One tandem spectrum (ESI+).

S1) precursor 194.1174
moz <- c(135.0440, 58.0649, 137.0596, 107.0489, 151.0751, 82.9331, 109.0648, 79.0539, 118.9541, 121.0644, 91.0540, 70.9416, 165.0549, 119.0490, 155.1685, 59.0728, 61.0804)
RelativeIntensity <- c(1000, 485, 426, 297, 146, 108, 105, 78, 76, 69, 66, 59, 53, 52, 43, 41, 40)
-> Ion formula C11H16NO2+; adduct and structure open. Estimated probability 0.99. It comes off at 516 s.
Chance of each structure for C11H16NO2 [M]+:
0.08 C[N+](C)(C)CCC1=CC(=O)C(=O)C=C1 (in silico)
0.03 2,2-dimethyl-3,4-dihydro-1H-isoquinolin-2-ium-6,7-diol, C[N+]1(C)CCc2cc(O)c(O)cc2C1
0.89 something else
Peak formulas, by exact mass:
m/z 151.0751 C9H11O2+ loss of C2H5N
m/z 137.0596 C8H9O2+ loss of C3H7N
m/z 135.0440 C8H7O2+ loss of C3H9N
m/z 121.0644 C8H9O+ loss of C3H7NO
m/z 119.0490 C8H7O+ loss of C3H9NO
m/z 109.0648 C7H9O+ loss of C4H7NO
m/z 107.0489 C7H7O+ loss of C4H9NO
m/z 91.0540 C7H7+
m/z 79.0539 C6H7+
m/z 58.0649 C3H8N+

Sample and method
Organism or sample type: Piper
Mass spectrometer: Orbitrap ID-X
Study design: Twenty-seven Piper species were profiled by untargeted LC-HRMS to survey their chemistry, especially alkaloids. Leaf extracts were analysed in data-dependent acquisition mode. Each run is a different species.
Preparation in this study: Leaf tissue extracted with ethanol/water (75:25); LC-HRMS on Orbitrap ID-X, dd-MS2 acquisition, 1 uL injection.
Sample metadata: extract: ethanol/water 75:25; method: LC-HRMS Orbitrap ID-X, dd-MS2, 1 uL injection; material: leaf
Data set: Piper Plants LC-HRMS Screening
